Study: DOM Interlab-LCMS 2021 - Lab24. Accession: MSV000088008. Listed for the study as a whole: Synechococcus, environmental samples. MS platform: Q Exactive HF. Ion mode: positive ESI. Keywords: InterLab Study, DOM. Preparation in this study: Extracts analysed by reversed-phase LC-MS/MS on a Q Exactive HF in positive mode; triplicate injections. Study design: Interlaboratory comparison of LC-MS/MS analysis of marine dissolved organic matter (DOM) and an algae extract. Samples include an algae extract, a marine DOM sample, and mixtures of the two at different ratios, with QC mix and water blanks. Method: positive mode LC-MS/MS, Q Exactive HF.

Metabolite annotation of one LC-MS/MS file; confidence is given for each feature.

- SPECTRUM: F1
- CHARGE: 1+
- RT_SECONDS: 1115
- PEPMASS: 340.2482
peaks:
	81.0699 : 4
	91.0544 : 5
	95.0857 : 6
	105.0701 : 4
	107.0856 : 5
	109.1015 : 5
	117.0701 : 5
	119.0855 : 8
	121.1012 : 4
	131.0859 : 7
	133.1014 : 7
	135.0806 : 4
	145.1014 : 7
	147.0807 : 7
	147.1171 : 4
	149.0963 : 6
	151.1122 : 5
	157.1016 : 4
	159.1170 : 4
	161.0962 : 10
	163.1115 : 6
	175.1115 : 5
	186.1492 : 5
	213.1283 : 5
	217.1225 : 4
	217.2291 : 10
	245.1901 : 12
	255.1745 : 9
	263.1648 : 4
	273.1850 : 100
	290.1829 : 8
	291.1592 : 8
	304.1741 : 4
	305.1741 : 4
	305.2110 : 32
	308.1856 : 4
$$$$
Likely formula C19H30O4 ([M+NH4]+, ion C19H34NO4+).
Peak assignments: 305.2110 C19H29O3+ loss of H2O + NH3; 273.1850 C18H25O2+ loss of CH9NO2; 255.1745 C18H23O+ loss of CH11NO3; 245.1901 C17H25O+ loss of C2H9NO3; 186.1492 C10H20NO2+ loss of C9H14O2; 175.1115 C12H15O+ loss of C7H19NO3; 163.1115 C11H15O+ loss of C8H19NO3; 161.0962 C11H13O+ loss of C8H21NO3; 151.1122 C10H15O+ loss of C9H19NO3; 149.0963 C10H13O+ loss of C9H21NO3; 147.0807 C10H11O+ loss of C9H23NO3; 145.1014 C11H13+ loss of C8H21NO4; 135.0806 C9H11O+; 133.1014 C10H13+; 131.0859 C10H11+; 119.0855 C9H11+; 117.0701 C9H9+; 109.1015 C8H13+; 107.0856 C8H11+; 95.0857 C7H11+; 91.0544 C7H7+; 81.0699 C6H9+

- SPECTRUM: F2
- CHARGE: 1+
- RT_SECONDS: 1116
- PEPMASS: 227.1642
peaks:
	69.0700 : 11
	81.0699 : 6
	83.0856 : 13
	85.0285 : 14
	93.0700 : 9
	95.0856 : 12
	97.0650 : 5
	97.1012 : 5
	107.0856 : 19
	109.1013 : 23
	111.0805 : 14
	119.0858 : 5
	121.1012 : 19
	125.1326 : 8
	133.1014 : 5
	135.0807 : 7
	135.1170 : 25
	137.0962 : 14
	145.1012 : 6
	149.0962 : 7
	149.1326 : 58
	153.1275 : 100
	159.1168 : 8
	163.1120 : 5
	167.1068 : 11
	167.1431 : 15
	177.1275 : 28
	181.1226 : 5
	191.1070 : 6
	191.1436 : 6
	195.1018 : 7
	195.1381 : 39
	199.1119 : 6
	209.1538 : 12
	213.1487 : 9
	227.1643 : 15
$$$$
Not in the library, but it fragments like Methyl jasmonate (CCC=CCC1C(=O)CCC1CC(=O)OC) offset by +2.0157 = +H2. So [M+H]+ of C13H22O3. Reads as two more hydrogens (a reduced form). The formula is firmer than the structure.
Peak assignments: 227.1643 precursor; 209.1538 C13H21O2+ loss of H2O; 195.1381 C12H19O2+ loss of CH4O; 191.1436 C13H19O+ loss of 2 H2O; 177.1275 C12H17O+ loss of CH6O2; 167.1431 C11H19O+ loss of C2H4O2; 167.1068 C10H15O2+ loss of C3H8O; 153.1275 C10H17O+ loss of C3H6O2; 149.1326 C11H17+ loss of C2H6O3; 149.0962 C10H13O+ loss of C3H10O2; 135.1170 C10H15+ loss of C3H8O3; 133.1014 C10H13+ loss of C3H10O3; 125.1326 C9H17+ loss of C4H6O3; 121.1012 C9H13+ loss of C4H10O3; 119.0858 C9H11+ loss of C4H12O3; 111.0805 C7H11O+ loss of C6H12O2; 109.1013 C8H13+ loss of C5H10O3; 107.0856 C8H11+ loss of C5H12O3; 97.1012 C7H13+ loss of C6H10O3; 97.0650 C6H9O+ loss of C7H14O2; 95.0856 C7H11+ loss of C6H12O3; 93.0700 C7H9+ loss of C6H14O3; 83.0856 C6H11+ loss of C7H12O3; 81.0699 C6H9+ loss of C7H14O3; 69.0700 C5H9+ loss of C8H14O3

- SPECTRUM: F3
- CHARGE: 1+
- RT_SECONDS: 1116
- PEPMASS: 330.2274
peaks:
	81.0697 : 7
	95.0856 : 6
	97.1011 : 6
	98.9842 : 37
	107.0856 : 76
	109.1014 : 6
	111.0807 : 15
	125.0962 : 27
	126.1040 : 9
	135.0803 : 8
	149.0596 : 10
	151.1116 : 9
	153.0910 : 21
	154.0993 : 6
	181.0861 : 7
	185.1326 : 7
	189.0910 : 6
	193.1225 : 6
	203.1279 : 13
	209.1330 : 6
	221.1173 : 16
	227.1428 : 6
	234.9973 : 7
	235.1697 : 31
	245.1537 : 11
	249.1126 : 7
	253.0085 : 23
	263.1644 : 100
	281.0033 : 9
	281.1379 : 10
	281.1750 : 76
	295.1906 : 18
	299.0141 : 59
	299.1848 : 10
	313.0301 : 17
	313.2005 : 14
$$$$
Likely formula C17H28O5 ([M+NH4]+, ion C17H32NO5+).
Peak assignments: 313.2005 C17H29O5+ loss of NH3; 299.1848 C16H27O5+ loss of CH5N; 295.1906 C17H27O4+ loss of H2O + NH3; 281.1750 C16H25O4+ loss of CH7NO; 263.1644 C16H23O3+ loss of CH9NO2; 245.1537 C16H21O2+ loss of CH11NO3; 235.1697 C15H23O2+ loss of C2H9NO3; 227.1428 C16H19O+ loss of CH13NO4; 203.1279 C10H19O4+ loss of C7H13NO; 185.1326 C14H17+ loss of C3H15NO5; 181.0861 C10H13O3+ loss of C7H19NO2; 153.0910 C9H13O2+ loss of C8H19NO3; 151.1116 C10H15O+ loss of C7H17NO4; 149.0596 C9H9O2+ loss of C8H23NO3; 135.0803 C9H11O+ loss of C8H21NO4; 125.0962 C8H13O+; 111.0807 C7H11O+; 109.1014 C8H13+; 107.0856 C8H11+; 97.1011 C7H13+; 95.0856 C7H11+; 81.0697 C6H9+

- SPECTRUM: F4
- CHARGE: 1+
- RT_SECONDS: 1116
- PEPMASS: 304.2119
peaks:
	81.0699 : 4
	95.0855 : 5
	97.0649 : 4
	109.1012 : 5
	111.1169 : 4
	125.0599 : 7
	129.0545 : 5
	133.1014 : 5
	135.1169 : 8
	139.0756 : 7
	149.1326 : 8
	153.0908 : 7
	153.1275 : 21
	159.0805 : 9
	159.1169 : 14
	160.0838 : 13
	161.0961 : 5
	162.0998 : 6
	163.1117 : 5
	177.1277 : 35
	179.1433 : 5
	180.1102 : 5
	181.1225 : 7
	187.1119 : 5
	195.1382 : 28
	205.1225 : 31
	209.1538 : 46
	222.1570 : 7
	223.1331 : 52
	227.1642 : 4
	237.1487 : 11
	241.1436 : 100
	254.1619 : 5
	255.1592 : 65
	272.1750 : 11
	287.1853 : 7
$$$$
Composition C15H30NO5+; not identified further.
Peak assignments: 287.1853 C15H27O5+ loss of NH3; 255.1592 C14H23O4+ loss of CH7NO; 241.1436 C13H21O4+ loss of C2H9NO; 237.1487 C14H21O3+ loss of CH9NO2; 223.1331 C13H19O3+ loss of C2H11NO2; 209.1538 C13H21O2+ loss of C2H9NO3; 205.1225 C13H17O2+ loss of C2H13NO3; 195.1382 C12H19O2+ loss of C3H11NO3; 187.1119 C13H15O+ loss of C2H15NO4; 179.1433 C12H19O+ loss of C3H11NO4; 177.1277 C12H17O+ loss of C3H13NO4; 163.1117 C11H15O+ loss of C4H15NO4; 161.0961 C11H13O+ loss of C4H17NO4; 159.1169 C12H15+ loss of C3H15NO5; 159.0805 C11H11O+ loss of C4H19NO4; 153.1275 C10H17O+ loss of C5H13NO4; 153.0908 C9H13O2+ loss of C6H17NO3; 149.1326 C11H17+ loss of C4H13NO5; 139.0756 C8H11O2+ loss of C7H19NO3; 135.1169 C10H15+ loss of C5H15NO5; 133.1014 C10H13+ loss of C5H17NO5; 129.0545 C6H9O3+ loss of C9H21NO2; 125.0599 C7H9O2+ loss of C8H21NO3; 111.1169 C8H15+ loss of C7H15NO5; 109.1012 C8H13+ loss of C7H17NO5; 95.0855 C7H11+; 81.0699 C6H9+

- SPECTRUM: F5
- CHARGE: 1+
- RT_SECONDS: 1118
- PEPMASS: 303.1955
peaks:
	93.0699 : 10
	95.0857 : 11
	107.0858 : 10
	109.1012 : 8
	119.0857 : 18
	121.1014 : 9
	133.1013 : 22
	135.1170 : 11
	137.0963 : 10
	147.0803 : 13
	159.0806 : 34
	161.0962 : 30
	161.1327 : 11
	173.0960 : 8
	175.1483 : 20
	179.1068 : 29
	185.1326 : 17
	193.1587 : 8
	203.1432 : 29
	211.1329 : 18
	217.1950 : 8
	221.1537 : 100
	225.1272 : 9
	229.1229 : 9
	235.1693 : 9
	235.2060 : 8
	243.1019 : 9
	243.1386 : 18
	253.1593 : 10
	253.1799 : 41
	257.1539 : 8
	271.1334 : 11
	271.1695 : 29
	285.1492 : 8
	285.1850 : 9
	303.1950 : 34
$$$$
Composition C19H27O3+; not identified further.
Peak assignments: 303.1950 precursor; 285.1850 C19H25O2+ loss of H2O; 271.1695 C18H23O2+ loss of CH4O; 257.1539 C17H21O2+ loss of C2H6O; 253.1799 C15H25O3+ loss of C4H2; 253.1593 C18H21O+ loss of CH6O2; 243.1386 C16H19O2+ loss of C3H8O; 235.1693 C15H23O2+ loss of C4H4O; 229.1229 C15H17O2+ loss of C4H10O; 225.1272 C16H17O+ loss of C3H10O2; 221.1537 C14H21O2+ loss of C5H6O; 217.1950 C16H25+ loss of C3H2O3; 211.1329 C12H19O3+ loss of C7H8; 203.1432 C14H19O+ loss of C5H8O2; 193.1587 C13H21O+ loss of C6H6O2; 185.1326 C14H17+ loss of C5H10O3; 179.1068 C11H15O2+ loss of C8H12O; 175.1483 C13H19+ loss of C6H8O3; 173.0960 C12H13O+ loss of C7H14O2; 161.1327 C12H17+ loss of C7H10O3; 161.0962 C11H13O+ loss of C8H14O2; 159.0806 C11H11O+ loss of C8H16O2; 147.0803 C10H11O+ loss of C9H16O2; 137.0963 C9H13O+ loss of C10H14O2; 135.1170 C10H15+ loss of C9H12O3; 133.1013 C10H13+ loss of C9H14O3; 121.1014 C9H13+ loss of C10H14O3; 119.0857 C9H11+ loss of C10H16O3; 109.1012 C8H13+ loss of C11H14O3; 107.0858 C8H11+ loss of C11H16O3; 95.0857 C7H11+; 93.0699 C7H9+

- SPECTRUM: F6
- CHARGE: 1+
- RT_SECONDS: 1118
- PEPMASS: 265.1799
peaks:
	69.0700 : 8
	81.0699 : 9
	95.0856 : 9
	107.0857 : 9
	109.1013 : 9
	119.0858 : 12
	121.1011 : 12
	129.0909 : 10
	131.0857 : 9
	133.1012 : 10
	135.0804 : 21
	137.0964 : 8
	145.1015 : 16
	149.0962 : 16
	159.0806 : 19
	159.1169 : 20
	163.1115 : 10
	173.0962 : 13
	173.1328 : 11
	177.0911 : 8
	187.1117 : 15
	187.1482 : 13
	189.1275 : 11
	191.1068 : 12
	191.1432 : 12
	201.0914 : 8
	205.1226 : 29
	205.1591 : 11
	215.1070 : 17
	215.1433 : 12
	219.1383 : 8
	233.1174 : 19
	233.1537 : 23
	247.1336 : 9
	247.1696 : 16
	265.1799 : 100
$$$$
Composition C16H25O3+; not identified further.
Peak assignments: 265.1799 precursor; 247.1696 C16H23O2+ loss of H2O; 233.1537 C15H21O2+ loss of CH4O; 219.1383 C14H19O2+ loss of C2H6O; 215.1433 C15H19O+ loss of CH6O2; 205.1591 C14H21O+ loss of C2H4O2; 205.1226 C13H17O2+ loss of C3H8O; 191.1432 C13H19O+ loss of C3H6O2; 191.1068 C12H15O2+ loss of C4H10O; 189.1275 C13H17O+ loss of C3H8O2; 187.1482 C14H19+ loss of C2H6O3; 187.1117 C13H15O+ loss of C3H10O2; 177.0911 C11H13O2+ loss of C5H12O; 173.1328 C13H17+ loss of C3H8O3; 163.1115 C11H15O+ loss of C5H10O2; 159.1169 C12H15+ loss of C4H10O3; 149.0962 C10H13O+ loss of C6H12O2; 145.1015 C11H13+ loss of C5H12O3; 137.0964 C9H13O+ loss of C7H12O2; 135.0804 C9H11O+ loss of C7H14O2; 133.1012 C10H13+ loss of C6H12O3; 131.0857 C10H11+ loss of C6H14O3; 129.0909 C7H13O2+ loss of C9H12O; 121.1011 C9H13+ loss of C7H12O3; 119.0858 C9H11+ loss of C7H14O3; 109.1013 C8H13+ loss of C8H12O3; 107.0857 C8H11+ loss of C8H14O3; 95.0856 C7H11+ loss of C9H14O3; 81.0699 C6H9+ loss of C10H16O3; 69.0700 C5H9+ loss of C11H16O3

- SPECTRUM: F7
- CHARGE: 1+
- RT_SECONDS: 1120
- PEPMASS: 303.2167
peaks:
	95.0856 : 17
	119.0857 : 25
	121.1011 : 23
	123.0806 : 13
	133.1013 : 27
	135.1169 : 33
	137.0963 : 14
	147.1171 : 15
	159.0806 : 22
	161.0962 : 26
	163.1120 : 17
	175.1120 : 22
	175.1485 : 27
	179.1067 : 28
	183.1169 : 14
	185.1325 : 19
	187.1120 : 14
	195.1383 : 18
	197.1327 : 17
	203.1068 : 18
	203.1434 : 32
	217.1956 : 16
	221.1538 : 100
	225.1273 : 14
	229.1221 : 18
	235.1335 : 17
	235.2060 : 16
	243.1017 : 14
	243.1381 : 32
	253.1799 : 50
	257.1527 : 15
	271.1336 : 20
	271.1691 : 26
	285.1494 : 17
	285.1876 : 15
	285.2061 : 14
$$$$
Likely formula C16H30O5 ([M+H]+, ion C16H31O5+).
Peak assignments: 285.2061 C16H29O4+ loss of H2O; 253.1799 C15H25O3+ loss of CH6O2; 221.1538 C14H21O2+ loss of C2H10O3; 203.1434 C14H19O+ loss of C2H12O4; 187.1120 C13H15O+ loss of C3H16O4; 185.1325 C14H17+ loss of C2H14O5; 175.1485 C13H19+ loss of C3H12O5; 163.1120 C11H15O+ loss of C5H16O4; 161.0962 C11H13O+ loss of C5H18O4; 159.0806 C11H11O+ loss of C5H20O4; 147.1171 C11H15+ loss of C5H16O5; 137.0963 C9H13O+ loss of C7H18O4; 135.1169 C10H15+ loss of C6H16O5; 133.1013 C10H13+ loss of C6H18O5; 123.0806 C8H11O+ loss of C8H20O4; 121.1011 C9H13+ loss of C7H18O5; 119.0857 C9H11+ loss of C7H20O5; 95.0856 C7H11+
Candidates for C16H30O5 [M+H]+, with the chance of each: Plakortether F, CCC(CC1(C)CC(CC)C(OC)O1)C(O)CC(=O)OC, p=0.14; dimethyl 3-hydroxytetradecanedioate, COC(=O)CCCCCCCCCCC(O)CC(=O)OC, p=0.04; something else, p=0.82

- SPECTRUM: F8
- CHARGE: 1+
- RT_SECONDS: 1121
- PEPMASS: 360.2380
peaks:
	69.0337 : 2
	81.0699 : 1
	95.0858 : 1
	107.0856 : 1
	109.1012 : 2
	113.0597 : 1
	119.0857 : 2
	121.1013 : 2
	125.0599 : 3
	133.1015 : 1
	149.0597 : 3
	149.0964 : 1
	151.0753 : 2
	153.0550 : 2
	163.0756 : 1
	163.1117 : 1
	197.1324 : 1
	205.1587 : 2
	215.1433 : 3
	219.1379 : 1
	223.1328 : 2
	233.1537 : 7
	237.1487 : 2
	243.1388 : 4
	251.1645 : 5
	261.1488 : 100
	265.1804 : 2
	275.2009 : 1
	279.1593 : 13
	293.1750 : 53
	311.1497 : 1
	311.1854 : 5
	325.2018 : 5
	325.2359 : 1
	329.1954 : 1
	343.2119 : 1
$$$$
Composition C18H34NO6+; not identified further.
Peak assignments: 325.2018 C18H29O5+ loss of H2O + NH3; 311.1854 C17H27O5+ loss of CH7NO; 293.1750 C17H25O4+ loss of CH9NO2; 279.1593 C16H23O4+ loss of C2H11NO2; 261.1488 C16H21O3+ loss of C2H13NO3; 251.1645 C15H23O3+ loss of C3H11NO3; 233.1537 C15H21O2+ loss of C3H13NO4

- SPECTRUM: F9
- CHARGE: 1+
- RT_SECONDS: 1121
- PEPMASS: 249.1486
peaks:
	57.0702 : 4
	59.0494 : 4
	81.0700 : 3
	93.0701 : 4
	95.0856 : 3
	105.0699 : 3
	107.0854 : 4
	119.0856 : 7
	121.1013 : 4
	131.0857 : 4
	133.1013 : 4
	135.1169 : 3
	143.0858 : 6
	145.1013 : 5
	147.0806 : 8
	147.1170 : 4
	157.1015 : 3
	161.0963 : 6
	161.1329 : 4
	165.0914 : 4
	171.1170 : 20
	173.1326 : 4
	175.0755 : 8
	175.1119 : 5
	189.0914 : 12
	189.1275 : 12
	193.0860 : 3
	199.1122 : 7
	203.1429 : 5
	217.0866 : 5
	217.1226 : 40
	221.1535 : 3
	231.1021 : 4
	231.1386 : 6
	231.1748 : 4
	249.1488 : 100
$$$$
Composition C15H21O3+; not identified further.
Peak assignments: 249.1488 precursor; 231.1386 C15H19O2+ loss of H2O; 221.1535 C14H21O2+ loss of CO; 217.1226 C14H17O2+ loss of CH4O; 203.1429 C14H19O+ loss of CH2O2; 199.1122 C14H15O+ loss of CH6O2; 193.0860 C11H13O3+ loss of C4H8; 189.1275 C13H17O+ loss of C2H4O2; 189.0914 C12H13O2+ loss of C3H8O; 175.1119 C12H15O+ loss of C3H6O2; 175.0755 C11H11O2+ loss of C4H10O; 173.1326 C13H17+ loss of C2H4O3; 171.1170 C13H15+ loss of C2H6O3; 165.0914 C10H13O2+ loss of C5H8O; 161.1329 C12H17+ loss of C3H4O3; 161.0963 C11H13O+ loss of C4H8O2; 157.1015 C12H13+ loss of C3H8O3; 147.1170 C11H15+ loss of C4H6O3; 147.0806 C10H11O+ loss of C5H10O2; 145.1013 C11H13+ loss of C4H8O3; 143.0858 C11H11+ loss of C4H10O3; 135.1169 C10H15+ loss of C5H6O3; 133.1013 C10H13+ loss of C5H8O3; 131.0857 C10H11+ loss of C5H10O3; 121.1013 C9H13+ loss of C6H8O3; 119.0856 C9H11+ loss of C6H10O3; 107.0854 C8H11+ loss of C7H10O3; 105.0699 C8H9+ loss of C7H12O3; 95.0856 C7H11+ loss of C8H10O3; 93.0701 C7H9+ loss of C8H12O3; 81.0700 C6H9+ loss of C9H12O3; 59.0494 C3H7O+ loss of C12H14O2; 57.0702 C4H9+ loss of C11H12O3

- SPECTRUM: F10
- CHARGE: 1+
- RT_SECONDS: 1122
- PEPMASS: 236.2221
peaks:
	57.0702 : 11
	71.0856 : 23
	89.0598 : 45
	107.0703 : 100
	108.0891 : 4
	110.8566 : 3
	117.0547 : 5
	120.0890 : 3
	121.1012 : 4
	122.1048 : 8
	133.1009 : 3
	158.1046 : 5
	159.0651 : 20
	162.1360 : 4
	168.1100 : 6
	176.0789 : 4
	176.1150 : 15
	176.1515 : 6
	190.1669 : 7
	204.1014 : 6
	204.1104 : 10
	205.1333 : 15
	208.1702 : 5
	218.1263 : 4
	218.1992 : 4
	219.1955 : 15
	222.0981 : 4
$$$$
Likely formula C12H26O3 ([M+NH4]+, ion C12H30NO3+). Class: Organooxygen compounds.
Peak assignments: 219.1955 C12H27O3+ loss of NH3; 121.1012 C9H13+ loss of C3H17NO3; 107.0703 C4H11O3+ loss of C8H19N; 71.0856 C5H11+ loss of C7H19NO3; 57.0702 C4H9+ loss of C8H21NO3
Candidates for C12H26O3 [M+NH4]+, with the chance of each: 2-(2-octoxyethoxy)ethanol, CCCCCCCCOCCOCCO, p=0.18; something else, p=0.82

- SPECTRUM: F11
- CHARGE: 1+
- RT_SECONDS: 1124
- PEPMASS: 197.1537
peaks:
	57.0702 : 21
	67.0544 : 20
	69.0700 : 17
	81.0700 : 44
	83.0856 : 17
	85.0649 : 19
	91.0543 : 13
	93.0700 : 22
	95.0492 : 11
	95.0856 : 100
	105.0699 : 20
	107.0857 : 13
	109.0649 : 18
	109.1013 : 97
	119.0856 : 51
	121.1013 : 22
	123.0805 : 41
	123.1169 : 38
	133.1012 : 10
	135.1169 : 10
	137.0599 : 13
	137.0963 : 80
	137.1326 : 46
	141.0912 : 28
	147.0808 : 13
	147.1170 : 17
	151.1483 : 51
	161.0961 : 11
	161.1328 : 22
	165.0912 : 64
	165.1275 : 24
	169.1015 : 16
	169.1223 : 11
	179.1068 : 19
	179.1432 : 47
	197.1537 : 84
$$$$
Composition C12H21O2+; not identified further.
Peak assignments: 197.1537 precursor; 179.1432 C12H19O+ loss of H2O; 169.1223 C10H17O2+ loss of C2H4; 165.1275 C11H17O+ loss of CH4O; 161.1328 C12H17+ loss of 2 H2O; 151.1483 C11H19+ loss of CH2O2; 147.1170 C11H15+ loss of CH6O2; 141.0912 C8H13O2+ loss of C4H8; 137.1326 C10H17+ loss of C2H4O2; 137.0963 C9H13O+ loss of C3H8O; 135.1169 C10H15+ loss of C2H6O2; 133.1012 C10H13+ loss of C2H8O2; 123.1169 C9H15+ loss of C3H6O2; 123.0805 C8H11O+ loss of C4H10O; 121.1013 C9H13+ loss of C3H8O2; 119.0856 C9H11+ loss of C3H10O2; 109.1013 C8H13+ loss of C4H8O2; 109.0649 C7H9O+ loss of C5H12O; 107.0857 C8H11+ loss of C4H10O2; 105.0699 C8H9+ loss of C4H12O2; 95.0856 C7H11+ loss of C5H10O2; 95.0492 C6H7O+ loss of C6H14O; 93.0700 C7H9+ loss of C5H12O2; 91.0543 C7H7+ loss of C5H14O2; 85.0649 C5H9O+ loss of C7H12O; 83.0856 C6H11+ loss of C6H10O2; 81.0700 C6H9+ loss of C6H12O2; 69.0700 C5H9+ loss of C7H12O2; 67.0544 C5H7+ loss of C7H14O2; 57.0702 C4H9+ loss of C8H12O2

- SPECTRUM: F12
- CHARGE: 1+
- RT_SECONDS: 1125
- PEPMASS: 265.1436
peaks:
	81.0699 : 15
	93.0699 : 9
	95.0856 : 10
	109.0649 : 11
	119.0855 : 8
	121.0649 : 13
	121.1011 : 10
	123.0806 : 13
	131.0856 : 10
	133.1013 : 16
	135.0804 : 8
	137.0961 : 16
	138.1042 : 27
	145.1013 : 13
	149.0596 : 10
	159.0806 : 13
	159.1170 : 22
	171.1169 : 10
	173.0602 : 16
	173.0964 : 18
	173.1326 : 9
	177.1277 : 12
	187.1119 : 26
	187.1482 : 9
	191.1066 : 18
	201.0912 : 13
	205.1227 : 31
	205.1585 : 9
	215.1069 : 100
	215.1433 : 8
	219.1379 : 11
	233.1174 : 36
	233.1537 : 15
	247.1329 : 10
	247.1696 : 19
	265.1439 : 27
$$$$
Composition C15H21O4+; not identified further.
Peak assignments: 265.1439 precursor; 247.1329 C15H19O3+ loss of H2O; 233.1174 C14H17O3+ loss of CH4O; 219.1379 C14H19O2+ loss of CH2O2; 215.1069 C14H15O2+ loss of CH6O2; 205.1227 C13H17O2+ loss of C2H4O2; 201.0912 C13H13O2+ loss of C2H8O2; 191.1066 C12H15O2+ loss of C3H6O2; 187.1482 C14H19+ loss of CH2O4; 187.1119 C13H15O+ loss of C2H6O3; 177.1277 C12H17O+ loss of C3H4O3; 173.1326 C13H17+ loss of C2H4O4; 173.0964 C12H13O+ loss of C3H8O3; 171.1169 C13H15+ loss of C2H6O4; 159.1170 C12H15+ loss of C3H6O4; 159.0806 C11H11O+ loss of C4H10O3; 149.0596 C9H9O2+ loss of C6H12O2; 145.1013 C11H13+ loss of C4H8O4; 137.0961 C9H13O+ loss of C6H8O3; 135.0804 C9H11O+ loss of C6H10O3; 133.1013 C10H13+ loss of C5H8O4; 131.0856 C10H11+ loss of C5H10O4; 123.0806 C8H11O+ loss of C7H10O3; 121.1011 C9H13+ loss of C6H8O4; 121.0649 C8H9O+ loss of C7H12O3; 119.0855 C9H11+ loss of C6H10O4; 109.0649 C7H9O+ loss of C8H12O3; 95.0856 C7H11+ loss of C8H10O4; 93.0699 C7H9+ loss of C8H12O4; 81.0699 C6H9+ loss of C9H12O4

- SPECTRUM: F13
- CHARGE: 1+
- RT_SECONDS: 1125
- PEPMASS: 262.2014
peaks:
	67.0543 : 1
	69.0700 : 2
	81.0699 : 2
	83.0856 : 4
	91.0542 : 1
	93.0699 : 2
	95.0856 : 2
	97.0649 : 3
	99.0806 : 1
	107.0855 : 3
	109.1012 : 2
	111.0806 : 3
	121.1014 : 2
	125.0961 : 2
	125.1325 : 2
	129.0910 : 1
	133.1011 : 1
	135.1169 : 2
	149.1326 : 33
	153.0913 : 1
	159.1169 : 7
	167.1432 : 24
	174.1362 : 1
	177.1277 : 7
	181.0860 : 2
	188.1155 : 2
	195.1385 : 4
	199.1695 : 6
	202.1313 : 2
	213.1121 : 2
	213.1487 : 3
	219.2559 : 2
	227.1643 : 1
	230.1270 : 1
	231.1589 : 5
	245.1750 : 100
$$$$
Likely formula C13H24O4 ([M+NH4]+, ion C13H28NO4+).
Peak assignments: 245.1750 C13H25O4+ loss of NH3; 231.1589 C12H23O4+ loss of CH5N; 199.1695 C12H23O2+ loss of CH5NO2; 195.1385 C12H19O2+ loss of CH9NO2; 177.1277 C12H17O+ loss of CH11NO3; 167.1432 C11H19O+ loss of C2H9NO3; 159.1169 C12H15+ loss of CH13NO4; 149.1326 C11H17+ loss of C2H11NO4; 83.0856 C6H11+ loss of C7H17NO4
Candidates for C13H24O4 [M+NH4]+, with the chance of each: 12-methoxy-12-oxododecanoic acid, COC(=O)CCCCCCCCCCC(=O)O, p=0.27; Brassylic acid, O=C(O)CCCCCCCCCCCC(=O)O, p=0.11; something else, p=0.62

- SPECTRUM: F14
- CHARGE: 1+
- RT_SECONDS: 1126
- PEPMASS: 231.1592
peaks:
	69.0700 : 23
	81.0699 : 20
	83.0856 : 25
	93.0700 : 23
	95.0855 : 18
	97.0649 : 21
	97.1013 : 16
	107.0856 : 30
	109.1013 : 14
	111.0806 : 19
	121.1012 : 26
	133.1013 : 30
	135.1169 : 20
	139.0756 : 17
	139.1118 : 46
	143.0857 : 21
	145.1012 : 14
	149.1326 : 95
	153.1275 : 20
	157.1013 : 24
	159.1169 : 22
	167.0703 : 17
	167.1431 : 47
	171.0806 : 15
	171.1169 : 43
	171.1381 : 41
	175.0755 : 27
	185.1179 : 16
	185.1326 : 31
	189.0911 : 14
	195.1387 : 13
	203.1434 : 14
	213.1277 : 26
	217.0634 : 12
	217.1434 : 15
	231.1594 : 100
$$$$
Likely formula C12H22O4 ([M+H]+, ion C12H23O4+).
Peak assignments: 231.1594 precursor; 217.1434 C11H21O4+ loss of CH2; 195.1387 C12H19O2+ loss of 2 H2O; 185.1179 C10H17O3+ loss of C2H6O; 171.1381 C10H19O2+ loss of C2H4O2; 167.1431 C11H19O+ loss of CH2O2 + H2O; 159.1169 C12H15+ loss of H8O4; 153.1275 C10H17O+ loss of C2H6O3; 149.1326 C11H17+ loss of CH6O4; 145.1012 C11H13+ loss of CH10O4; 143.0857 C11H11+ loss of CH12O4; 139.1118 C9H15O+ loss of C3H8O3; 135.1169 C10H15+ loss of C2H8O4; 133.1013 C10H13+ loss of C2H10O4; 121.1012 C9H13+ loss of C3H10O4; 111.0806 C7H11O+ loss of C5H12O3; 109.1013 C8H13+ loss of C4H10O4; 107.0856 C8H11+ loss of C4H12O4; 97.1013 C7H13+ loss of C5H10O4; 97.0649 C6H9O+ loss of C6H14O3; 95.0855 C7H11+ loss of C5H12O4; 93.0700 C7H9+ loss of C5H14O4; 83.0856 C6H11+ loss of C6H12O4; 81.0699 C6H9+ loss of C6H14O4; 69.0700 C5H9+ loss of C7H14O4

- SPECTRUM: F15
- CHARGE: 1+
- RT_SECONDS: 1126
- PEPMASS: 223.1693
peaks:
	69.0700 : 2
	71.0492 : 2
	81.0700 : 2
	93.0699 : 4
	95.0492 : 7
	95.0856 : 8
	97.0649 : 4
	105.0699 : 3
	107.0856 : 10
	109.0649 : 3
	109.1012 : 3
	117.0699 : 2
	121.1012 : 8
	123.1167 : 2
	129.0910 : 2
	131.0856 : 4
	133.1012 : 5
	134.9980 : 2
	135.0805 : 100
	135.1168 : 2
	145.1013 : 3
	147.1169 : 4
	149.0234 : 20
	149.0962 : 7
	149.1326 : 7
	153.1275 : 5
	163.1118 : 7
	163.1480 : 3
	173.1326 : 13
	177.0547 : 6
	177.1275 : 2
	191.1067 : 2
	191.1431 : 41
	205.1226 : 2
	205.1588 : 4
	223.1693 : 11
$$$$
Composition C14H23O2+; not identified further.
Peak assignments: 223.1693 precursor; 205.1588 C14H21O+ loss of H2O; 191.1431 C13H19O+ loss of CH4O; 173.1326 C13H17+ loss of CH6O2; 163.1118 C11H15O+ loss of C3H8O; 153.1275 C10H17O+ loss of C4H6O; 149.1326 C11H17+ loss of C3H6O2; 149.0962 C10H13O+ loss of C4H10O; 135.0805 C9H11O+ loss of C5H12O; 133.1012 C10H13+ loss of C4H10O2; 121.1012 C9H13+ loss of C5H10O2; 107.0856 C8H11+ loss of C6H12O2; 95.0856 C7H11+ loss of C7H12O2; 95.0492 C6H7O+ loss of C8H16O

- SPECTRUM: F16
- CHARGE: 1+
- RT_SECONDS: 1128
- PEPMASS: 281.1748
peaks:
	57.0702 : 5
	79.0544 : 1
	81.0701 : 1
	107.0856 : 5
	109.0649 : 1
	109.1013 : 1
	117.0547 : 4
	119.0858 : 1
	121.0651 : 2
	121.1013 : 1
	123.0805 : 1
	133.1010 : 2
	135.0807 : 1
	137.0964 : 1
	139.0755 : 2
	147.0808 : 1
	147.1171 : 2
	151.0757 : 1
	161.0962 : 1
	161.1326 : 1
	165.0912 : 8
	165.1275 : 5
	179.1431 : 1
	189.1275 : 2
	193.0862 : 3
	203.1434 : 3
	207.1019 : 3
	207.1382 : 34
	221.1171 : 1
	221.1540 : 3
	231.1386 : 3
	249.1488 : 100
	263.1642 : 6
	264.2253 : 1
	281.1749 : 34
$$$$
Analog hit: Methyl jasmonate | CCC=CCC1C(=O)CCC1CC(=O)OC | [M+H]+ | delta +56.0262 | +C3H4O. That gives C16H24O4 ([M+H]+). The scaffold is a hypothesis.
Peak assignments: 281.1749 precursor; 263.1642 C16H23O3+ loss of H2O; 249.1488 C15H21O3+ loss of CH4O; 231.1386 C15H19O2+ loss of CH6O2; 221.1540 C14H21O2+ loss of C2H4O2; 221.1171 C13H17O3+ loss of C3H8O; 207.1382 C13H19O2+ loss of C3H6O2; 207.1019 C12H15O3+ loss of C4H10O; 203.1434 C14H19O+ loss of C2H6O3; 193.0862 C11H13O3+ loss of C5H12O; 189.1275 C13H17O+ loss of C3H8O3; 179.1431 C12H19O+ loss of C4H6O3; 165.1275 C11H17O+ loss of C5H8O3; 165.0912 C10H13O2+ loss of C6H12O2; 161.1326 C12H17+ loss of C4H8O4; 161.0962 C11H13O+ loss of C5H12O3; 151.0757 C9H11O2+ loss of C7H14O2; 147.1171 C11H15+ loss of C5H10O4; 147.0808 C10H11O+ loss of C6H14O3; 139.0755 C8H11O2+ loss of C8H14O2; 137.0964 C9H13O+ loss of C7H12O3; 135.0807 C9H11O+ loss of C7H14O3; 133.1010 C10H13+ loss of C6H12O4; 123.0805 C8H11O+ loss of C8H14O3; 121.1013 C9H13+ loss of C7H12O4; 119.0858 C9H11+ loss of C7H14O4; 109.1013 C8H13+ loss of C8H12O4; 109.0649 C7H9O+ loss of C9H16O3; 107.0856 C8H11+ loss of C8H14O4; 81.0701 C6H9+; 79.0544 C6H7+; 57.0702 C4H9+

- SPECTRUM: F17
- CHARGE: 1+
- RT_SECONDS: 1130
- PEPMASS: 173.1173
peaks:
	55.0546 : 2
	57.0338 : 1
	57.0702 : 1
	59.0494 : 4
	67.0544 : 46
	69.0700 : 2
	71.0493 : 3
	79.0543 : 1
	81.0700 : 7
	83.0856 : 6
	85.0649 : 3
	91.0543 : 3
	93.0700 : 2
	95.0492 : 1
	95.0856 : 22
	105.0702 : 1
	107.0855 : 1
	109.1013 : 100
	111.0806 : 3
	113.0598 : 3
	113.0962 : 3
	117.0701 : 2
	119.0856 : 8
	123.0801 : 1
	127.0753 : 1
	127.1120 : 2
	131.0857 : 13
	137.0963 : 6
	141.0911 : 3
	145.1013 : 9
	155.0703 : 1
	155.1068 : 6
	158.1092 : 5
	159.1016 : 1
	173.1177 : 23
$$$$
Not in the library, but it fragments like FA 9:2 offset by +18.0106 = +H2O. Ion formula C9H17O3+. Suggests water added: a hydrated form, or a less dehydrated ion of the same compound. The formula is firmer than the structure.
Peak assignments: 173.1177 precursor; 155.1068 C9H15O2+ loss of H2O; 137.0963 C9H13O+ loss of 2 H2O; 127.1120 C8H15O+ loss of CH2O2; 127.0753 C7H11O2+ loss of C2H6O; 119.0856 C9H11+ loss of 3 H2O; 113.0962 C7H13O+ loss of C2H4O2; 113.0598 C6H9O2+ loss of C3H8O; 111.0806 C7H11O+ loss of C2H6O2; 109.1013 C8H13+ loss of CH2O2 + H2O; 107.0855 C8H11+ loss of CH6O3; 95.0856 C7H11+ loss of C2H6O3; 95.0492 C6H7O+ loss of C3H10O2; 93.0700 C7H9+ loss of C2H8O3; 91.0543 C7H7+ loss of C2H10O3; 85.0649 C5H9O+ loss of C4H8O2; 83.0856 C6H11+ loss of C3H6O3; 81.0700 C6H9+ loss of C3H8O3; 79.0543 C6H7+ loss of C3H10O3; 71.0493 C4H7O+ loss of C5H10O2; 69.0700 C5H9+ loss of C4H8O3; 67.0544 C5H7+ loss of C4H10O3; 59.0494 C3H7O+ loss of C6H10O2; 57.0702 C4H9+ loss of C5H8O3; 57.0338 C3H5O+ loss of C6H12O2; 55.0546 C4H7+ loss of C5H10O3

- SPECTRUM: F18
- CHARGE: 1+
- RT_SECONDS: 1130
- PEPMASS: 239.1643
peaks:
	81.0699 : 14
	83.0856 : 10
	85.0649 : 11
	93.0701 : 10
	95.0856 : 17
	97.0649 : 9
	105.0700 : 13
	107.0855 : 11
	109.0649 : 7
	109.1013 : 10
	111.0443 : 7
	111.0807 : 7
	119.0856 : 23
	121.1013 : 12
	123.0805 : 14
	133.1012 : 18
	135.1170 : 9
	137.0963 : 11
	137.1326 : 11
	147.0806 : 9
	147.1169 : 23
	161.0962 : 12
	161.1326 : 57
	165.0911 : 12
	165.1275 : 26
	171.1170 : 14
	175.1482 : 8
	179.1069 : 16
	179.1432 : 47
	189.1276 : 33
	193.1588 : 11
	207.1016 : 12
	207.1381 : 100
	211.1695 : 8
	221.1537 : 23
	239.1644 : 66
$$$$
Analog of Methyl jasmonate (CCC=CCC1C(=O)CCC1CC(=O)OC); mass difference +14.0157, +CH2. Ion C14H23O3+, neutral C14H22O3. Probably one more CH2 (methylated form or homolog); the site is not known. The formula is firmer than the structure.
Peak assignments: 239.1644 precursor; 221.1537 C14H21O2+ loss of H2O; 207.1381 C13H19O2+ loss of CH4O; 189.1276 C13H17O+ loss of CH6O2; 179.1432 C12H19O+ loss of C2H4O2; 179.1069 C11H15O2+ loss of C3H8O; 175.1482 C13H19+ loss of CH2O2 + H2O; 165.1275 C11H17O+ loss of C3H6O2; 165.0911 C10H13O2+ loss of C4H10O; 161.1326 C12H17+ loss of C2H6O3; 147.1169 C11H15+ loss of C3H8O3; 137.1326 C10H17+ loss of C4H6O3; 137.0963 C9H13O+ loss of C5H10O2; 135.1170 C10H15+ loss of C4H8O3; 133.1012 C10H13+ loss of C4H10O3; 123.0805 C8H11O+ loss of C6H12O2; 121.1013 C9H13+ loss of C5H10O3; 119.0856 C9H11+ loss of C5H12O3; 111.0807 C7H11O+ loss of C7H12O2; 109.1013 C8H13+ loss of C6H10O3; 109.0649 C7H9O+ loss of C7H14O2; 107.0855 C8H11+ loss of C6H12O3; 105.0700 C8H9+ loss of C6H14O3; 97.0649 C6H9O+ loss of C8H14O2; 95.0856 C7H11+ loss of C7H12O3; 93.0701 C7H9+ loss of C7H14O3; 85.0649 C5H9O+ loss of C9H14O2; 83.0856 C6H11+ loss of C8H12O3; 81.0699 C6H9+ loss of C8H14O3
